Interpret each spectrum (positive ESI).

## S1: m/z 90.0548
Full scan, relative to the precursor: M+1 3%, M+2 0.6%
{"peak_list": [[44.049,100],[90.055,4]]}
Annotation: Ion formula C3H8NO2+; adduct and structure open. Retention time: 1179 s. Collision energy 50.
Chance of each structure for C3H7NO2 [M+H]+: 0.34 Alanine, CC(N)C(=O)O | 0.66 something else
Peak formulas, by exact mass: 44.049 C2H6N+ | 90.055 C3H8NO2+ (precursor)

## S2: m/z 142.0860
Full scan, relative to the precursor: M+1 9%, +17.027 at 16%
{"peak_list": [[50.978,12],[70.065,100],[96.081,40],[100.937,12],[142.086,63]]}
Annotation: Ion formula C7H12NO2+; adduct and structure open. Retention time: 1179 s. Collision energy 50.
Peak formulas, by exact mass: 70.065 C4H8N+ | 96.081 C6H10N+ | 142.086 C7H12NO2+ (precursor)

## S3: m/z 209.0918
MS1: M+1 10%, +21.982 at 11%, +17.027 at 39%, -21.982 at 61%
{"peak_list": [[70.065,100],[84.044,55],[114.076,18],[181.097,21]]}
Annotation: Ion formula C10H13N2O3+; adduct and structure open. Class: Carboxylic acids and derivatives. Retention time: 1179 s. Collision energy 50.
Chance of each structure: 0.21 1,7-diazatricyclo[7.3.0.03,7]dodecane-2,6,8-trione, O=C1C2CCC(=O)N2C(=O)C2CCCN12 as [M+H]+ | 0.10 Cyclo(Pro-Glu), O=C(O)CCC1NC(=O)C2CCCN2C1=O as [M+H-H2O]+ | 0.06 PyroGlu-Pro, O=C1CCC(C(=O)N2CCCC2C(=O)O)N1 as [M+H-H2O]+ | 0.63 something else
Peak formulas, by exact mass: 70.065 C4H8N+ | 84.044 C4H6NO+ | 181.097 C9H13N2O2+

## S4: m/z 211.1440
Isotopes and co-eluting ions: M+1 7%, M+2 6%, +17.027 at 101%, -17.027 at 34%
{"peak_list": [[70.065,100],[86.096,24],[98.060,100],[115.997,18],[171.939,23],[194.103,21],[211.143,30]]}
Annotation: Ion formula C11H19N2O2+; adduct and structure open. Class: Carboxylic acids and derivatives. Retention time: 1179 s. Collision energy 50.
Peak formulas, by exact mass: 70.065 C4H8N+ | 86.096 C5H12N+ | 98.060 C5H8NO+ | 211.143 C11H19N2O2+ (precursor)

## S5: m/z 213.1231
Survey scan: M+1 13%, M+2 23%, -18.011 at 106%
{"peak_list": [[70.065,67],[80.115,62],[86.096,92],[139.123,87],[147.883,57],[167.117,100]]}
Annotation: Ion C10H17N2O3+, likely [M+H]+ of C10H16N2O3; structure open. Class: Carboxylic acids and derivatives. Retention time: 1179 s. Collision energy 50.
Peak formulas, by exact mass: 70.065 C4H8N+ | 86.096 C5H12N+ | 139.123 C8H15N2+ | 167.117 C9H15N2O+

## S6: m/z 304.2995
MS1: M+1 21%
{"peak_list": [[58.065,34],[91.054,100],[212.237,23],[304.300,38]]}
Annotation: Ion formula C21H38N+; adduct and structure open. Class: Benzene and substituted derivatives. Retention time: 1180 s. Collision energy 50.
Peak formulas, by exact mass: 58.065 C3H8N+ | 91.054 C7H7+ | 212.237 C14H30N+ | 304.300 C21H38N+ (precursor)

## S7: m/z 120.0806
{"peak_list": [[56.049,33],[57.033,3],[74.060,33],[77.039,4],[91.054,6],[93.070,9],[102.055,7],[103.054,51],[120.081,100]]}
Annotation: Ion formula C8H10N+; adduct and structure open. May be an in-source fragment. Retention time: 1180 s. Collision energy 50.
Peak formulas, by exact mass: 56.049 C3H6N+ | 77.039 C6H5+ | 91.054 C7H7+ | 93.070 C7H9+ | 103.054 C8H7+ | 120.081 C8H10N+ (precursor)

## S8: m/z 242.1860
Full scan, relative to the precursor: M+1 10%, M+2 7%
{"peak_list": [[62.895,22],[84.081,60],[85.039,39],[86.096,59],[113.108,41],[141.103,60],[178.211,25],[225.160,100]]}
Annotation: Ion C12H24N3O2+, likely [M+H]+ of C12H23N3O2; structure open. Retention time: 1180 s. Collision energy 50.
Chance of each structure for C12H23N3O2 [M+H]+: 0.34 3-(4-aminobutyl)-6-(2-methylpropyl)piperazine-2,5-dione, CC(C)CC1NC(=O)C(CCCCN)NC1=O | 0.12 3-(4-aminobutyl)-6-[(2S)-butan-2-yl]piperazine-2,5-dione, CCC(C)C1NC(=O)C(CCCCN)NC1=O (in silico) | 0.54 something else
Peak formulas, by exact mass: 84.081 C5H10N+ | 85.039 C3H5N2O+ | 86.096 C5H12N+ | 113.108 C6H13N2+ | 141.103 C7H13N2O+ | 225.160 C12H21N2O2+

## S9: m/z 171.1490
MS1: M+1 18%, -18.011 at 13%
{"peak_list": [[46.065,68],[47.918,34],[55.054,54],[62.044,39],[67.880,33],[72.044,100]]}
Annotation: Ion C9H19N2O+, likely [M+H]+ of C9H18N2O; structure open. Retention time: 1180 s. Collision energy 50.
Chance of each structure for C9H18N2O [M+H]+: 0.25 3-Cyclohexyl-1,1-dimethylurea, CN(C)C(=O)NC1CCCCC1 | 0.75 something else
Peak formulas, by exact mass: 46.065 C2H8N+ | 55.054 C4H7+ | 72.044 C3H6NO+

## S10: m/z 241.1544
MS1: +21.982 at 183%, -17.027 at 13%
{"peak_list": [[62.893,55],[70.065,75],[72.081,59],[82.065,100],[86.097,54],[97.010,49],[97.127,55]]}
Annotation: Ion formula C12H21N2O3+; adduct and structure open. Retention time: 1180 s. Collision energy 50.
Peak formulas, by exact mass: 70.065 C4H8N+ | 72.081 C4H10N+ | 82.065 C5H8N+ | 86.097 C5H12N+

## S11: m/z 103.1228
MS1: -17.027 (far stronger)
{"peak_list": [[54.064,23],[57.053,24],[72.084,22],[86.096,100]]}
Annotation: Ion C5H15N2+, likely [M+H]+ of C5H14N2; structure open. Class: Organonitrogen compounds. Retention time: 1180 s. Collision energy 50.
Chance of each structure for C5H14N2 [M+H]+: 0.34 N-Methylputrescine, CNCCCCN | 0.66 something else
Peak formulas, by exact mass: 86.096 C5H12N+

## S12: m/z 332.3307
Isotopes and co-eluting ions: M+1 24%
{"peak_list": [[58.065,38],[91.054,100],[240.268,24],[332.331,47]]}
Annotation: [M]+ of C23H42N: Benzyl-dimethyl-tetradecylammonium, CCCCCCCCCCCCCC[N+](C)(C)Cc1ccccc1, or an isomer much like it. Class: Benzene and substituted derivatives. Retention time: 1180 s. Collision energy 50.
Chance of each structure for C23H42N [M]+: 0.97 Benzyl-dimethyl-tetradecylammonium, CCCCCCCCCCCCCC[N+](C)(C)Cc1ccccc1 | 0.03 something else
Peak formulas, by exact mass: 58.065 C3H8N+ | 91.054 C7H7+ | 240.268 C16H34N+ | 332.331 C23H42N+ (precursor)

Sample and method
Acquired on: Thermo Orbitrap Exploris 240
Run type: pooled QC
Run details: material: Bacterial cells
Data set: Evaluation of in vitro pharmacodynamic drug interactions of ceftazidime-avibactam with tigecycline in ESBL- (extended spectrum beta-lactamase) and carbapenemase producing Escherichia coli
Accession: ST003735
